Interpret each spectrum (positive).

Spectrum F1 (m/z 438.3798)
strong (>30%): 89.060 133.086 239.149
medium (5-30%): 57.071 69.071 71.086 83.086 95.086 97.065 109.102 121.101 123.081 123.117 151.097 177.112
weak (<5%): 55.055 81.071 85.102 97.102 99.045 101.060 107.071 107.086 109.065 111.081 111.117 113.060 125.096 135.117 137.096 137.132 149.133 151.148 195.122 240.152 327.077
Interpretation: Ion C23H52NO6+, likely [M+NH4]+ of C23H48O6; structure open. Class: Organooxygen compounds. Estimated probability 0.90. Retention 13.2 min.
Structure candidates for C23H48O6 [M+NH4]+, most likely first: 2-[2-[2-[2-(2-tridecoxyethoxy)ethoxy]ethoxy]ethoxy]ethanol, CCCCCCCCCCCCCOCCOCCOCCOCCOCCO 30%; other 70%
Peak formulas, by exact mass: 239.149 C10H23O6+; 151.097 C6H15O4+; 123.117 C9H15+; 113.060 C6H9O2+; 111.081 C7H11O+; 109.102 C8H13+; 107.086 C8H11+; 107.071 C4H11O3+; 99.045 C5H7O2+; 97.102 C7H13+; 97.065 C6H9O+; 95.086 C7H11+; 83.086 C6H11+; 81.071 C6H9+; 71.086 C5H11+; 69.071 C5H9+; 57.071 C4H9+

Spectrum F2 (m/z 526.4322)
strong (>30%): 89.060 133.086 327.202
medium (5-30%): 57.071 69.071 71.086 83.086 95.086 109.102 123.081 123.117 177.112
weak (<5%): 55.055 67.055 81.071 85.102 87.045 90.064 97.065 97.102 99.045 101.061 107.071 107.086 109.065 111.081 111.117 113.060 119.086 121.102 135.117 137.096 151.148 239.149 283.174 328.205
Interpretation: Ion C27H60NO8+, likely [M+NH4]+ of C27H56O8; structure open. Class: Organooxygen compounds. Estimated probability 0.94. Retention 13.3 min.
Structure candidates for C27H56O8 [M+NH4]+, most likely first: CCCCCCCCCCCCCOCCOCCOCCOCCOCCOCCOCCO 19%; CCCCCCCCCCCC(C)OCCOCCOCCOCCOCCOCCOCCO (in silico) 10%; other 71%
Peak formulas, by exact mass: 327.202 C14H31O8+; 123.117 C9H15+; 109.102 C8H13+; 97.065 C6H9O+; 95.086 C7H11+; 87.045 C4H7O2+; 83.086 C6H11+; 71.086 C5H11+; 69.071 C5H9+; 57.071 C4H9+

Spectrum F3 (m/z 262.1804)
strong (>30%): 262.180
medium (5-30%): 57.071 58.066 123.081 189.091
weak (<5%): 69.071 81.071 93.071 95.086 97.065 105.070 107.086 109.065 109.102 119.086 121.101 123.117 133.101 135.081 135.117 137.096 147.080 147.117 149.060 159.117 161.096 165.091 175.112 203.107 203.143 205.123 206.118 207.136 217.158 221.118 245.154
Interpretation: Composition C16H24NO2+; not identified further. Estimated probability 0.94. Retention 13.3 min.
Peak formulas, by exact mass: 262.180 precursor; 245.154 C16H21O2+ loss of NH3; 217.158 C15H21O+ loss of CH3NO; 206.118 C12H16NO2+ loss of C4H8; 205.123 C13H17O2+ loss of C3H7N; 203.143 C14H19O+ loss of C2H5NO; 203.107 C13H15O2+ loss of C3H9N; 189.091 C12H13O2+ loss of C4H11N; 175.112 C12H15O+ loss of C4H9NO; 161.096 C11H13O+; 159.117 C12H15+; 149.060 C9H9O2+; 147.117 C11H15+; 147.080 C10H11O+; 137.096 C9H13O+; 135.117 C10H15+; 135.081 C9H11O+; 123.117 C9H15+; 119.086 C9H11+; 109.102 C8H13+; 109.065 C7H9O+; 107.086 C8H11+; 105.070 C8H9+; 97.065 C6H9O+; 95.086 C7H11+; 93.071 C7H9+; 81.071 C6H9+; 69.071 C5H9+; 58.066 C3H8N+; 57.071 C4H9+

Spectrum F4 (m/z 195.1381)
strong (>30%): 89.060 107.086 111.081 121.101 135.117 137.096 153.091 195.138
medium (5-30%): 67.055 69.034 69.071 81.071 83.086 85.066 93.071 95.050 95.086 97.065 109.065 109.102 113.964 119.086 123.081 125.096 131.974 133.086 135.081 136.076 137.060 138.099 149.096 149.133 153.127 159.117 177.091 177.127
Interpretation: Composition C12H19O2+; not identified further. Estimated probability 1.00. Retention 13.3 min.
Peak formulas, by exact mass: 195.138 precursor; 177.127 C12H17O+ loss of H2O; 159.117 C12H15+ loss of 2 H2O; 153.127 C10H17O+ loss of C2H2O; 153.091 C9H13O2+ loss of C3H6; 149.133 C11H17+ loss of CH2O2; 149.096 C10H13O+ loss of C2H6O; 137.096 C9H13O+ loss of C3H6O; 137.060 C8H9O2+ loss of C4H10; 135.117 C10H15+ loss of C2H4O2; 135.081 C9H11O+ loss of C3H8O; 125.096 C8H13O+ loss of C4H6O; 119.086 C9H11+ loss of C3H8O2; 111.081 C7H11O+ loss of C5H8O; 109.102 C8H13+ loss of C4H6O2; 109.065 C7H9O+ loss of C5H10O; 107.086 C8H11+ loss of C4H8O2; 97.065 C6H9O+ loss of C6H10O; 95.086 C7H11+; 95.050 C6H7O+; 93.071 C7H9+; 85.066 C5H9O+; 83.086 C6H11+; 81.071 C6H9+; 69.071 C5H9+; 69.034 C4H5O+; 67.055 C5H7+

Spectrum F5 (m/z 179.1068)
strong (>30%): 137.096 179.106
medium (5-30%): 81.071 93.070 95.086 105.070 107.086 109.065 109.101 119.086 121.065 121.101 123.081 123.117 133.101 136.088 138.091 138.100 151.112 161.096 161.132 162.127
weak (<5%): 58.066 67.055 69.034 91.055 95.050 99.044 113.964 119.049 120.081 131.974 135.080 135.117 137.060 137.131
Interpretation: Composition C11H15O2+; not identified further. Class: Organooxygen compounds. Estimated probability 1.00. Retention 13.3 min.
Peak formulas, by exact mass: 179.106 precursor; 161.096 C11H13O+ loss of H2O; 151.112 C10H15O+ loss of CO; 137.096 C9H13O+ loss of C2H2O; 123.117 C9H15+ loss of C2O2; 121.065 C8H9O+ loss of C3H6O; 119.086 C9H11+ loss of C2H4O2; 109.101 C8H13+ loss of C3H2O2; 109.065 C7H9O+ loss of C4H6O; 107.086 C8H11+ loss of C3H4O2; 105.070 C8H9+ loss of C3H6O2; 95.086 C7H11+ loss of C4H4O2; 93.070 C7H9+ loss of C4H6O2; 91.055 C7H7+ loss of C4H8O2; 81.071 C6H9+ loss of C5H6O2

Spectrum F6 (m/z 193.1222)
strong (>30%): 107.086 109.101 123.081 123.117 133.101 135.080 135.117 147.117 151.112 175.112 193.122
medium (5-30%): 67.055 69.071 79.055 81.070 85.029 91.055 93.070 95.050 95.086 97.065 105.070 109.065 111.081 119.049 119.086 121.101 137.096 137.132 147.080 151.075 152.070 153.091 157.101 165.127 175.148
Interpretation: Composition C12H17O2+; not identified further. Estimated probability 1.00. Retention 13.3 min.
Peak formulas, by exact mass: 193.122 precursor; 175.112 C12H15O+ loss of H2O; 165.127 C11H17O+ loss of CO; 157.101 C12H13+ loss of 2 H2O; 153.091 C9H13O2+ loss of C3H4; 151.112 C10H15O+ loss of C2H2O; 151.075 C9H11O2+ loss of C3H6; 147.117 C11H15+ loss of CH2O2; 147.080 C10H11O+ loss of C2H6O; 137.132 C10H17+ loss of C2O2; 137.096 C9H13O+ loss of C3H4O; 135.117 C10H15+ loss of C2H2O2; 135.080 C9H11O+ loss of C3H6O; 123.117 C9H15+ loss of C3H2O2; 119.086 C9H11+ loss of C3H6O2; 119.049 C8H7O+ loss of C4H10O; 111.081 C7H11O+ loss of C5H6O; 109.101 C8H13+ loss of C4H4O2; 109.065 C7H9O+ loss of C5H8O; 107.086 C8H11+ loss of C4H6O2; 105.070 C8H9+ loss of C4H8O2; 97.065 C6H9O+ loss of C6H8O; 95.086 C7H11+ loss of C5H6O2; 95.050 C6H7O+ loss of C6H10O; 93.070 C7H9+; 91.055 C7H7+; 85.029 C4H5O2+; 81.070 C6H9+; 79.055 C6H7+; 69.071 C5H9+; 67.055 C5H7+

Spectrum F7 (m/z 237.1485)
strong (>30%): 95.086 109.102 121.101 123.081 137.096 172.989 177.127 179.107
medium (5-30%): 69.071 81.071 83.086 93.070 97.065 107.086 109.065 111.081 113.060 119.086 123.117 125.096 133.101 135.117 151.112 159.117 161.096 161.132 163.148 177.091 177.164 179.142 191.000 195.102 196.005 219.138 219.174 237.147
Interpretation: Composition C14H21O3+; not identified further. Estimated probability 1.00. Retention 13.3 min.
Structure candidates for C14H20O3 [M+H]+, most likely first: CC(=O)C=C(C)C12OOC(C=C1C)CC2(C)C 19%; CC(=O)C=C(C)C12OC1(C)C1OC1CC2(C)C 5%; other 76%
Peak formulas, by exact mass: 237.147 precursor; 219.138 C14H19O2+ loss of H2O; 195.102 C11H15O3+ loss of C3H6; 179.107 C11H15O2+ loss of C3H6O; 177.127 C12H17O+ loss of C2H4O2; 177.091 C11H13O2+ loss of C3H8O; 163.148 C12H19+ loss of C2H2O3; 161.132 C12H17+ loss of C2H4O3; 161.096 C11H13O+ loss of C3H8O2; 159.117 C12H15+ loss of C2H6O3; 151.112 C10H15O+ loss of C4H6O2; 137.096 C9H13O+; 135.117 C10H15+; 125.096 C8H13O+; 123.117 C9H15+; 119.086 C9H11+; 113.060 C6H9O2+; 111.081 C7H11O+; 109.102 C8H13+; 109.065 C7H9O+; 107.086 C8H11+; 97.065 C6H9O+; 95.086 C7H11+; 93.070 C7H9+; 83.086 C6H11+; 81.071 C6H9+; 69.071 C5H9+

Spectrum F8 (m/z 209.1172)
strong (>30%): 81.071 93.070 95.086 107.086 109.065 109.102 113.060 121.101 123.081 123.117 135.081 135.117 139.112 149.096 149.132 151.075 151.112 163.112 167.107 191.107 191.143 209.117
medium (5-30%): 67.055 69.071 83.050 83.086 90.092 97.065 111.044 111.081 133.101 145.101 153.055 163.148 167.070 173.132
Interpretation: Composition C12H17O3+; not identified further. Estimated probability 1.00. Retention 13.3 min.
Peak formulas, by exact mass: 209.117 precursor; 191.107 C12H15O2+ loss of H2O; 167.107 C10H15O2+ loss of C2H2O; 167.070 C9H11O3+ loss of C3H6; 163.112 C11H15O+ loss of CH2O2; 153.055 C8H9O3+ loss of C4H8; 151.112 C10H15O+ loss of C2H2O2; 151.075 C9H11O2+ loss of C3H6O; 149.096 C10H13O+ loss of C2H4O2; 145.101 C11H13+ loss of CH2O2 + H2O; 139.112 C9H15O+ loss of C3H2O2; 135.117 C10H15+ loss of C2H2O3; 135.081 C9H11O+ loss of C3H6O2; 123.117 C9H15+ loss of C3H2O3; 113.060 C6H9O2+ loss of C6H8O; 111.081 C7H11O+ loss of C5H6O2; 111.044 C6H7O2+ loss of C6H10O; 109.102 C8H13+; 109.065 C7H9O+; 107.086 C8H11+; 97.065 C6H9O+; 95.086 C7H11+; 93.070 C7H9+; 83.086 C6H11+; 83.050 C5H7O+; 81.071 C6H9+; 69.071 C5H9+; 67.055 C5H7+

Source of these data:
Listed for the study as a whole: Synechococcus, environmental samples
MS platform: Q Exactive
Method: Pos mode, MS2
Data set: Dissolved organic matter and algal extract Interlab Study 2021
